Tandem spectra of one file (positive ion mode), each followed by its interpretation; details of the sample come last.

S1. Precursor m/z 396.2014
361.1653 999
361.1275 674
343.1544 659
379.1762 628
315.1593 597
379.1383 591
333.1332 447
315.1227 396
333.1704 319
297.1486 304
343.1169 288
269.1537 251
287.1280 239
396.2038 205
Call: Likely formula C20H26O7 ([M+NH4]+, ion C20H30NO7+). Eluted at 5.5 min.
Peak assignments: 269.1537 C18H21O2+; 287.1280 C17H19O4+; 297.1486 C19H21O3+ (CH9NO4 lost); 315.1227 C18H19O5+ (C2H11NO2 lost); 315.1593 C19H23O4+ (CH7NO3 lost); 333.1332 C18H21O6+ (C2H9NO lost); 333.1704 C19H25O5+ (CH5NO2 lost); 343.1544 C20H23O5+ (2 H2O + NH3 lost); 361.1653 C20H25O6+ (H2O + NH3 lost); 379.1762 C20H27O7+ (NH3 lost); 396.2038 C20H30NO7+ (precursor)

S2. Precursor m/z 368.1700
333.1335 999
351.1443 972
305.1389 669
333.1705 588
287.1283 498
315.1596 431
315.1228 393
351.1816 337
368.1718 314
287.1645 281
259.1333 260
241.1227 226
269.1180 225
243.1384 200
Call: Ion formula C18H26NO7+; adduct and structure open. Eluted at 5.6 min.
Peak assignments: 241.1227 C16H17O2+; 243.1384 C16H19O2+; 259.1333 C16H19O3+; 269.1180 C17H17O3+ (CH9NO4 lost); 287.1283 C17H19O4+ (CH7NO3 lost); 305.1389 C17H21O5+ (CH5NO2 lost); 315.1228 C18H19O5+ (2 H2O + NH3 lost); 333.1335 C18H21O6+ (H2O + NH3 lost); 351.1443 C18H23O7+ (NH3 lost); 368.1718 C18H26NO7+ (precursor)

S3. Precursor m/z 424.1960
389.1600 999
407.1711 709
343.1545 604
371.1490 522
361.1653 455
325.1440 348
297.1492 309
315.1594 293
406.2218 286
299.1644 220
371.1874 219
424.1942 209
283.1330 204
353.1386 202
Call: Likely formula C21H26O8 ([M+NH4]+, ion C21H30NO8+). Eluted at 5.6 min.
Peak assignments: 283.1330 C18H19O3+; 297.1492 C19H21O3+; 299.1644 C19H23O3+; 315.1594 C19H23O4+; 325.1440 C20H21O4+ (CH9NO4 lost); 343.1545 C20H23O5+ (CH7NO3 lost); 353.1386 C21H21O5+ (H9NO3 lost); 361.1653 C20H25O6+ (CH5NO2 lost); 371.1490 C21H23O6+ (2 H2O + NH3 lost); 389.1600 C21H25O7+ (H2O + NH3 lost); 407.1711 C21H27O8+ (NH3 lost); 424.1942 C21H30NO8+ (precursor)

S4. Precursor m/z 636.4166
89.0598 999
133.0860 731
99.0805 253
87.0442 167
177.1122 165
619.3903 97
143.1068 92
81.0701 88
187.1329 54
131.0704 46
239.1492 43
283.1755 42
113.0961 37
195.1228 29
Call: Likely formula C28H58O14 ([M+NH4]+, ion C28H62NO14+). Eluted at 5.6 min.
Peak assignments: 81.0701 C6H9+; 87.0442 C4H7O2+; 89.0598 C4H9O2+; 99.0805 C6H11O+; 131.0704 C6H11O3+; 133.0860 C6H13O3+; 143.1068 C8H15O2+; 177.1122 C8H17O4+; 187.1329 C10H19O3+; 239.1492 C10H23O6+; 283.1755 C12H27O7+; 619.3903 C28H59O14+ (NH3 lost)

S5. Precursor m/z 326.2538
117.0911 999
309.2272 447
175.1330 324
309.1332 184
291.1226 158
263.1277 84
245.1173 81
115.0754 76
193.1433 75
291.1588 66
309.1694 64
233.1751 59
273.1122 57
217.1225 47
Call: Likely formula C15H32O6 ([M+NH4]+, ion C15H36NO6+). Class: Organooxygen compounds. Eluted at 5.6 min.
Peak assignments: 115.0754 C6H11O2+; 117.0911 C6H13O2+; 175.1330 C9H19O3+; 193.1433 C9H21O4+; 233.1751 C12H25O4+ (C3H11NO2 lost); 309.2272 C15H33O6+ (NH3 lost)

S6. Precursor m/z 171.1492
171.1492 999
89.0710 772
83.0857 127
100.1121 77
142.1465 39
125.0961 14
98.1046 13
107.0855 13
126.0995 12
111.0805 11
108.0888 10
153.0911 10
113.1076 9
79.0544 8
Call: Likely formula C9H18N2O ([M+H]+, ion C9H19N2O+). Eluted at 5.6 min.
Structure candidates for C9H18N2O [M+H]+, most likely first: 2-amino-N-cyclohexylpropanamide, CC(N)C(=O)NC1CCCCC1 (0.08); 2-(methylamino)-N-(1-methylcyclopentyl)acetamide, CNCC(=O)NC1(C)CCCC1 (0.04); 1-Cyclohexyl-3-ethylurea, CCNC(=O)NC1CCCCC1 (0.04); none of these (0.84)
Peak assignments: 83.0857 C6H11+ (C3H8N2O lost); 89.0710 C3H9N2O+ (C6H10 lost); 100.1121 C6H14N+ (C3H5NO lost); 171.1492 C9H19N2O+ (precursor)

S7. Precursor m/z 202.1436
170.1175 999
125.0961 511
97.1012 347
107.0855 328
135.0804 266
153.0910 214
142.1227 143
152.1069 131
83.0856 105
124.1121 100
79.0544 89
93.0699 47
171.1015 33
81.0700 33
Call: Likely formula C10H19NO3 ([M+H]+, ion C10H20NO3+). Class: Fatty Acyls. Eluted at 5.7 min.
Structure candidates for C10H19NO3 [M+H]+, most likely first: methyl 9-amino-9-oxononanoate, COC(=O)CCCCCCCC(N)=O (0.42); 10-amino-10-oxodecanoic acid, NC(=O)CCCCCCCCC(=O)O (0.03); 8-amino-3,6-dimethyl-8-oxooctanoic acid, CC(CCC(C)CC(=O)O)CC(N)=O (0.03); none of these (0.52)
Peak assignments: 79.0544 C6H7+; 83.0856 C6H11+; 93.0699 C7H9+; 97.1012 C7H13+; 107.0855 C8H11+ (C2H9NO3 lost); 124.1121 C8H14N+ (C2H6O3 lost); 125.0961 C8H13O+ (C2H7NO2 lost); 135.0804 C9H11O+ (CH9NO2 lost); 142.1227 C8H16NO+ (C2H4O2 lost); 152.1069 C9H14NO+ (CH6O2 lost); 153.0910 C9H13O2+ (CH7NO lost); 170.1175 C9H16NO2+ (CH4O lost)

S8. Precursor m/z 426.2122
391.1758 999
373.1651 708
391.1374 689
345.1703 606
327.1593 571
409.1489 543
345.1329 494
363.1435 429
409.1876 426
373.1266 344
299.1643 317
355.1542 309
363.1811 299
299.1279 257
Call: Likely formula C21H28O8 ([M+NH4]+, ion C21H32NO8+). Eluted at 5.7 min.
Peak assignments: 299.1279 C18H19O4+; 299.1643 C19H23O3+; 327.1593 C20H23O4+ (CH9NO4 lost); 345.1329 C19H21O6+ (C2H11NO2 lost); 345.1703 C20H25O5+ (CH7NO3 lost); 355.1542 C21H23O5+ (H9NO3 lost); 363.1435 C19H23O7+ (C2H9NO lost); 363.1811 C20H27O6+ (CH5NO2 lost); 373.1651 C21H25O6+ (2 H2O + NH3 lost); 391.1758 C21H27O7+ (H2O + NH3 lost)

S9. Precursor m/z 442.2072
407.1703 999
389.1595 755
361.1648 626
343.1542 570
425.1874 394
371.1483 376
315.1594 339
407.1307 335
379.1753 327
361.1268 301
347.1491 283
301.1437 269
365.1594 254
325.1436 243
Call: Likely formula C21H28O9 ([M+NH4]+, ion C21H32NO9+). Eluted at 5.7 min.
Peak assignments: 301.1437 C18H21O4+; 315.1594 C19H23O4+; 325.1436 C20H21O4+; 343.1542 C20H23O5+ (CH9NO4 lost); 347.1491 C19H23O6+ (C2H9NO3 lost); 361.1648 C20H25O6+ (CH7NO3 lost); 365.1594 C19H25O7+ (C2H7NO2 lost); 371.1483 C21H23O6+ (H9NO3 lost); 379.1753 C20H27O7+ (CH5NO2 lost); 389.1595 C21H25O7+ (2 H2O + NH3 lost); 407.1703 C21H27O8+ (H2O + NH3 lost)

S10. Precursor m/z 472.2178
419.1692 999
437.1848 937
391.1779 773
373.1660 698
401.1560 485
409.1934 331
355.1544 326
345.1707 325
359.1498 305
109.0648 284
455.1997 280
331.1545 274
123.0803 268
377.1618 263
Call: Ion formula C22H34NO10+; adduct and structure open. Eluted at 5.7 min.
Peak assignments: 109.0648 C7H9O+; 123.0803 C8H11O+; 331.1545 C19H23O5+; 345.1707 C20H25O5+; 355.1544 C21H23O5+; 359.1498 C20H23O6+; 373.1660 C21H25O6+ (CH9NO4 lost); 419.1692 C22H27O8+ (2 H2O + NH3 lost)

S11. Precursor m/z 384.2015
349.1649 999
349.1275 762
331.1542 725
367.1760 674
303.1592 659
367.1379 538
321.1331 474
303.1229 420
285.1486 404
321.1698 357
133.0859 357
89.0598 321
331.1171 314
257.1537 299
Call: Likely formula C19H26O7 ([M+NH4]+, ion C19H30NO7+). Eluted at 5.7 min.
Peak assignments: 89.0598 C4H9O2+; 133.0859 C6H13O3+; 257.1537 C17H21O2+; 285.1486 C18H21O3+ (CH9NO4 lost); 303.1229 C17H19O5+ (C2H11NO2 lost); 303.1592 C18H23O4+ (CH7NO3 lost); 321.1331 C17H21O6+ (C2H9NO lost); 321.1698 C18H25O5+ (CH5NO2 lost); 331.1542 C19H23O5+ (2 H2O + NH3 lost); 349.1649 C19H25O6+ (H2O + NH3 lost); 367.1760 C19H27O7+ (NH3 lost)

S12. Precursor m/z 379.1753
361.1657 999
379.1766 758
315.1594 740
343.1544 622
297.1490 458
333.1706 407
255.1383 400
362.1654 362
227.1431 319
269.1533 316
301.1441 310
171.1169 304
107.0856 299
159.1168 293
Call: Ion formula C20H27O7+; adduct and structure open. Eluted at 5.8 min.
Peak assignments: 107.0856 C8H11+; 159.1168 C12H15+; 171.1169 C13H15+; 227.1431 C16H19O+; 255.1383 C17H19O2+; 269.1533 C18H21O2+; 297.1490 C19H21O3+ (CH6O4 lost); 301.1441 C18H21O4+ (C2H6O3 lost); 315.1594 C19H23O4+ (CH2O2 + H2O lost); 333.1706 C19H25O5+ (CH2O2 lost); 343.1544 C20H23O5+ (2 H2O lost); 361.1657 C20H25O6+ (H2O lost); 379.1766 C20H27O7+ (precursor)

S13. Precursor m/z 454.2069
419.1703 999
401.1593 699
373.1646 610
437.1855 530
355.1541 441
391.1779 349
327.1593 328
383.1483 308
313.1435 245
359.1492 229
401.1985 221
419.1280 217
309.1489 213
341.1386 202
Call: Likely formula C22H28O9 ([M+NH4]+, ion C22H32NO9+). Class: Prenol lipids. Eluted at 5.8 min.
Peak assignments: 309.1489 C20H21O3+; 313.1435 C19H21O4+; 327.1593 C20H23O4+; 341.1386 C20H21O5+; 355.1541 C21H23O5+ (CH9NO4 lost); 359.1492 C20H23O6+ (C2H9NO3 lost); 373.1646 C21H25O6+ (CH7NO3 lost); 383.1483 C22H23O6+ (H9NO3 lost); 401.1593 C22H25O7+ (2 H2O + NH3 lost); 419.1703 C22H27O8+ (H2O + NH3 lost)

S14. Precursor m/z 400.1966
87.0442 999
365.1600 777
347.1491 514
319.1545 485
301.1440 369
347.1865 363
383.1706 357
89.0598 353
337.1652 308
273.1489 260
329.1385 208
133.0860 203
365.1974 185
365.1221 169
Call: Likely formula C19H26O8 ([M+NH4]+, ion C19H30NO8+). Eluted at 5.8 min.
Peak assignments: 87.0442 C4H7O2+; 89.0598 C4H9O2+; 133.0860 C6H13O3+; 273.1489 C17H21O3+; 301.1440 C18H21O4+ (CH9NO4 lost); 319.1545 C18H23O5+ (CH7NO3 lost); 329.1385 C19H21O5+ (H9NO3 lost); 337.1652 C18H25O6+ (CH5NO2 lost); 347.1491 C19H23O6+ (2 H2O + NH3 lost); 365.1600 C19H25O7+ (H2O + NH3 lost); 383.1706 C19H27O8+ (NH3 lost)

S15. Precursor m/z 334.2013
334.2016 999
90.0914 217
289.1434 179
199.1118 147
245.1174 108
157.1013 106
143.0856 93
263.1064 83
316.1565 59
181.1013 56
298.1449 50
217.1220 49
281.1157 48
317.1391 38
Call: Ion formula probably C19H28NO4+. Eluted at 5.9 min.
Peak assignments: 90.0914 C4H12NO+; 143.0856 C11H11+; 157.1013 C12H13+; 181.1013 C14H13+; 199.1118 C14H15O+; 217.1220 C14H17O2+; 245.1174 C15H17O3+ (C4H11NO lost); 289.1434 C17H21O4+ (C2H7N lost); 334.2016 C19H28NO4+ (precursor)

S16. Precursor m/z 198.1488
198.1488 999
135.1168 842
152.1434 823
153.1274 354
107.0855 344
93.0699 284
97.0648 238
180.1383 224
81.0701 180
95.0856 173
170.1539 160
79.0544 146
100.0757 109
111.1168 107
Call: Ion formula C11H20NO2+; adduct and structure open. Eluted at 5.9 min.
Peak assignments: 79.0544 C6H7+; 81.0701 C6H9+; 93.0699 C7H9+; 95.0856 C7H11+; 97.0648 C6H9O+; 100.0757 C5H10NO+ (C6H10O lost); 107.0855 C8H11+ (C3H9NO2 lost); 111.1168 C8H15+ (C3H5NO2 lost); 135.1168 C10H15+ (CH5NO2 lost); 152.1434 C10H18N+ (CH2O2 lost); 153.1274 C10H17O+ (CH3NO lost); 170.1539 C10H20NO+ (CO lost); 180.1383 C11H18NO+ (H2O lost); 198.1488 C11H20NO2+ (precursor)

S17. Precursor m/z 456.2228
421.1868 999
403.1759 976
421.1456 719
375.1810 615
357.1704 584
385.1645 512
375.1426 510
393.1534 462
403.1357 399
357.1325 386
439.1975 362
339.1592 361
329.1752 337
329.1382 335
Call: Likely formula C22H30O9 ([M+NH4]+, ion C22H34NO9+). Eluted at 5.9 min.
Peak assignments: 329.1382 C19H21O5+; 329.1752 C20H25O4+; 339.1592 C21H23O4+; 357.1325 C20H21O6+ (C2H13NO3 lost); 357.1704 C21H25O5+ (CH9NO4 lost); 375.1810 C21H27O6+ (CH7NO3 lost); 385.1645 C22H25O6+ (H9NO3 lost); 403.1759 C22H27O7+ (2 H2O + NH3 lost); 421.1868 C22H29O8+ (H2O + NH3 lost); 439.1975 C22H31O9+ (NH3 lost)

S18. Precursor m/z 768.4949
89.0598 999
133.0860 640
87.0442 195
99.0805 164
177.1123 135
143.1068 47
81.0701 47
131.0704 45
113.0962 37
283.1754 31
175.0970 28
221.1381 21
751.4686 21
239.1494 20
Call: Likely formula C34H70O17 ([M+NH4]+, ion C34H74NO17+). Class: Organooxygen compounds. Eluted at 5.9 min.
Structure candidates for C34H70O17 [M+NH4]+, most likely first: CCC(CO)(COCCOCCOCCOCCOCCOCCOCCO)COCCOCCOCCOCCOCCOCCOCCO (in silico) (0.07); CCC(COCCOCCOCCOCCO)(COCCOCCOCCOCCOCCO)COCCOCCOCCOCCOCCO (in silico) (0.04); none of these (0.89)
Peak assignments: 81.0701 C6H9+; 87.0442 C4H7O2+; 89.0598 C4H9O2+; 99.0805 C6H11O+; 131.0704 C6H11O3+; 133.0860 C6H13O3+; 143.1068 C8H15O2+; 177.1123 C8H17O4+

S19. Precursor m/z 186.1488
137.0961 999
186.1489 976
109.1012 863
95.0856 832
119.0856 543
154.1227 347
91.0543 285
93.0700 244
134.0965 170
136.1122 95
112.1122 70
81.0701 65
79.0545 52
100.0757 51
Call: Ion formula C10H20NO2+; adduct and structure open. Eluted at 5.9 min.
Peak assignments: 79.0545 C6H7+; 81.0701 C6H9+; 91.0543 C7H7+ (C3H13NO2 lost); 93.0700 C7H9+ (C3H11NO2 lost); 95.0856 C7H11+ (C3H9NO2 lost); 100.0757 C5H10NO+ (C5H10O lost); 109.1012 C8H13+ (C2H7NO2 lost); 112.1122 C7H14N+ (C3H6O2 lost); 119.0856 C9H11+ (CH9NO2 lost); 134.0965 C9H12N+ (CH8O2 lost); 136.1122 C9H14N+ (CH6O2 lost); 137.0961 C9H13O+ (CH7NO lost); 154.1227 C9H16NO+ (CH4O lost); 186.1489 C10H20NO2+ (precursor)

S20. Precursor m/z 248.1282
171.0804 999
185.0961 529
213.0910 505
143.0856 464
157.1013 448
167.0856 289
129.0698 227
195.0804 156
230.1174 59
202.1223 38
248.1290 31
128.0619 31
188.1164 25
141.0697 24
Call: Ion formula C14H18NO3+; adduct and structure open. Eluted at 5.9 min.
Peak assignments: 129.0698 C10H9+; 143.0856 C11H11+; 157.1013 C12H13+ (C2H5NO3 lost); 167.0856 C13H11+ (CH7NO3 lost); 171.0804 C12H11O+ (C2H7NO2 lost); 185.0961 C13H13O+ (CH5NO2 lost); 195.0804 C14H11O+ (2 H2O + NH3 lost); 213.0910 C14H13O2+ (H2O + NH3 lost); 230.1174 C14H16NO2+ (H2O lost); 248.1290 C14H18NO3+ (precursor)

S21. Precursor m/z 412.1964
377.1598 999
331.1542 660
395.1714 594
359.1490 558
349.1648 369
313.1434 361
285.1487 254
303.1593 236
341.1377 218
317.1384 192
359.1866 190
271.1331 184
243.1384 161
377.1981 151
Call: Likely formula C20H26O8 ([M+NH4]+, ion C20H30NO8+). Eluted at 5.9 min.
Peak assignments: 243.1384 C16H19O2+; 271.1331 C17H19O3+; 285.1487 C18H21O3+; 303.1593 C18H23O4+; 313.1434 C19H21O4+ (CH9NO4 lost); 317.1384 C18H21O5+ (C2H9NO3 lost); 331.1542 C19H23O5+ (CH7NO3 lost); 341.1377 C20H21O5+ (H9NO3 lost); 349.1648 C19H25O6+ (CH5NO2 lost); 359.1490 C20H23O6+ (2 H2O + NH3 lost); 377.1598 C20H25O7+ (H2O + NH3 lost); 395.1714 C20H27O8+ (NH3 lost)

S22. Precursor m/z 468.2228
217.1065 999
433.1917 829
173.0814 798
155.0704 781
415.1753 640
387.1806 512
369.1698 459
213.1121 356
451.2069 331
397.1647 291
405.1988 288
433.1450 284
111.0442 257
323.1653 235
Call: Ion formula C23H34NO9+; adduct and structure open. Eluted at 6.0 min.
Peak assignments: 111.0442 C6H7O2+; 155.0704 C8H11O3+; 173.0814 C8H13O4+; 213.1121 C11H17O4+; 217.1065 C10H17O5+; 323.1653 C21H23O3+; 369.1698 C22H25O5+ (CH9NO4 lost); 387.1806 C22H27O6+ (CH7NO3 lost); 397.1647 C23H25O6+ (H9NO3 lost); 405.1988 C18H31NO9+•; 415.1753 C23H27O7+ (2 H2O + NH3 lost)

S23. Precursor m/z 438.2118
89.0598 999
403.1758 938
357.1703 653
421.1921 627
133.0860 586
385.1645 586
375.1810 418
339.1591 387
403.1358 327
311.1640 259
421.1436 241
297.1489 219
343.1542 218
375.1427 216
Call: Likely formula C22H28O8 ([M+NH4]+, ion C22H32NO8+). Eluted at 6.0 min.
Peak assignments: 89.0598 C4H9O2+; 133.0860 C6H13O3+; 297.1489 C19H21O3+; 311.1640 C20H23O3+; 339.1591 C21H23O4+ (CH9NO4 lost); 343.1542 C20H23O5+ (C2H9NO3 lost); 357.1703 C21H25O5+ (CH7NO3 lost); 375.1810 C21H27O6+ (CH5NO2 lost); 385.1645 C22H25O6+ (2 H2O + NH3 lost); 403.1758 C22H27O7+ (H2O + NH3 lost)

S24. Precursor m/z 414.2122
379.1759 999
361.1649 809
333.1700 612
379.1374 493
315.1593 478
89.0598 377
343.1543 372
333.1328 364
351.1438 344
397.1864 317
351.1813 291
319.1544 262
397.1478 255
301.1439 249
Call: Likely formula C20H28O8 ([M+NH4]+, ion C20H32NO8+). Eluted at 6.0 min.
Peak assignments: 89.0598 C4H9O2+; 301.1439 C18H21O4+; 315.1593 C19H23O4+ (CH9NO4 lost); 319.1544 C18H23O5+ (C2H9NO3 lost); 333.1328 C18H21O6+ (C2H11NO2 lost); 333.1700 C19H25O5+ (CH7NO3 lost); 343.1543 C20H23O5+ (H9NO3 lost); 351.1438 C18H23O7+ (C2H9NO lost); 351.1813 C19H27O6+ (CH5NO2 lost); 361.1649 C20H25O6+ (2 H2O + NH3 lost); 379.1759 C20H27O7+ (H2O + NH3 lost); 397.1864 C20H29O8+ (NH3 lost)

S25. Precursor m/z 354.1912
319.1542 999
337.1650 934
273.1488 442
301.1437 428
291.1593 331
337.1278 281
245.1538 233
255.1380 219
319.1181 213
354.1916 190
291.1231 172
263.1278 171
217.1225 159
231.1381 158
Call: Likely formula C18H24O6 ([M+NH4]+, ion C18H28NO6+). Eluted at 6.0 min.
Peak assignments: 217.1225 C14H17O2+; 231.1381 C15H19O2+; 245.1538 C16H21O2+; 255.1380 C17H19O2+ (CH9NO4 lost); 263.1278 C15H19O4+ (C3H9NO2 lost); 273.1488 C17H21O3+ (CH7NO3 lost); 291.1231 C16H19O5+ (C2H9NO lost); 291.1593 C17H23O4+ (CH5NO2 lost); 301.1437 C18H21O4+ (2 H2O + NH3 lost); 319.1542 C18H23O5+ (H2O + NH3 lost); 337.1650 C18H25O6+ (NH3 lost); 354.1916 C18H28NO6+ (precursor)

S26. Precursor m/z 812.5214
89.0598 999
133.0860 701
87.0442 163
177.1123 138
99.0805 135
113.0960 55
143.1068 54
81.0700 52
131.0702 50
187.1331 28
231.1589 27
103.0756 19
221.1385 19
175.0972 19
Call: Likely formula C36H74O18 ([M+NH4]+, ion C36H78NO18+). Class: Organooxygen compounds. Eluted at 6.0 min.
Structure candidates for C36H74O18 [M+NH4]+, most likely first: CCC(COCCOCCOCCOCCOCCO)(COCCOCCOCCOCCOCCO)COCCOCCOCCOCCOCCO (0.30); CCC(COCCOCCOCCOCCO)(COCCOCCOCCOCCO)COCCOCCOCCOCCOCCOCCOCCO (in silico) (0.05); CCC(CO)(COCCOCCOCCOCCOCCOCCOCCO)COCCOCCOCCOCCOCCOCCOCCOCCO (in silico) (0.04); none of these (0.61)
Peak assignments: 81.0700 C6H9+; 87.0442 C4H7O2+; 89.0598 C4H9O2+; 99.0805 C6H11O+; 113.0960 C7H13O+; 131.0702 C6H11O3+; 133.0860 C6H13O3+; 143.1068 C8H15O2+; 177.1123 C8H17O4+

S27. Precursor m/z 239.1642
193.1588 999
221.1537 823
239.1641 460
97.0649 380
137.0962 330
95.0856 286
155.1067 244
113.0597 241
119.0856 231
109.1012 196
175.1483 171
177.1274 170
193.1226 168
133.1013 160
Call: Ion formula C14H23O3+; adduct and structure open. May be an in-source fragment. Eluted at 6.1 min.
Peak assignments: 95.0856 C7H11+; 97.0649 C6H9O+; 109.1012 C8H13+; 113.0597 C6H9O2+; 119.0856 C9H11+; 133.1013 C10H13+; 137.0962 C9H13O+; 155.1067 C9H15O2+ (C5H8O lost); 175.1483 C13H19+ (CH2O2 + H2O lost); 177.1274 C12H17O+ (C2H6O2 lost); 193.1226 C12H17O2+ (C2H6O lost); 193.1588 C13H21O+ (CH2O2 lost); 221.1537 C14H21O2+ (H2O lost); 239.1641 C14H23O3+ (precursor)

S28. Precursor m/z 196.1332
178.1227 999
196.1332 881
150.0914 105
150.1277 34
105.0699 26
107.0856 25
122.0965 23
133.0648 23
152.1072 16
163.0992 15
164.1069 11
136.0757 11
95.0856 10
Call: Ion formula C11H18NO2+; adduct and structure open. Eluted at 6.1 min.
Peak assignments: 150.0914 C9H12NO+ (C2H6O lost); 178.1227 C11H16NO+ (H2O lost); 196.1332 C11H18NO2+ (precursor)

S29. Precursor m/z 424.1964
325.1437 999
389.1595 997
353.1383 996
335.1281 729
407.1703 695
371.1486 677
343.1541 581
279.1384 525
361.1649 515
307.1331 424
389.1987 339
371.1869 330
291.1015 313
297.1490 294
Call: Likely formula C21H26O8 ([M+NH4]+, ion C21H30NO8+). Eluted at 6.1 min.
Peak assignments: 279.1384 C19H19O2+; 291.1015 C19H15O3+; 297.1490 C19H21O3+; 307.1331 C20H19O3+; 325.1437 C20H21O4+ (CH9NO4 lost); 335.1281 C21H19O4+ (H11NO4 lost); 343.1541 C20H23O5+ (CH7NO3 lost); 353.1383 C21H21O5+ (H9NO3 lost); 361.1649 C20H25O6+ (CH5NO2 lost); 371.1486 C21H23O6+ (2 H2O + NH3 lost); 389.1595 C21H25O7+ (H2O + NH3 lost); 407.1703 C21H27O8+ (NH3 lost)

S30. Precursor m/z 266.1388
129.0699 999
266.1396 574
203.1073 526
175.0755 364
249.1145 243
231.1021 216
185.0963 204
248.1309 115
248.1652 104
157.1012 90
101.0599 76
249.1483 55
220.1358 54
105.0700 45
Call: Ion formula C14H20NO4+; adduct and structure open. Eluted at 6.2 min.
Peak assignments: 101.0599 C5H9O2+; 105.0700 C8H9+; 129.0699 C10H9+; 157.1012 C12H13+; 175.0755 C11H11O2+ (C3H9NO2 lost); 185.0963 C13H13O+ (CH7NO3 lost); 203.1073 C13H15O2+ (CH5NO2 lost); 231.1021 C14H15O3+ (H2O + NH3 lost); 266.1396 C14H20NO4+ (precursor)

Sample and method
Source given for the study: environmental samples
Mass spectrometer: Q Exactive
Study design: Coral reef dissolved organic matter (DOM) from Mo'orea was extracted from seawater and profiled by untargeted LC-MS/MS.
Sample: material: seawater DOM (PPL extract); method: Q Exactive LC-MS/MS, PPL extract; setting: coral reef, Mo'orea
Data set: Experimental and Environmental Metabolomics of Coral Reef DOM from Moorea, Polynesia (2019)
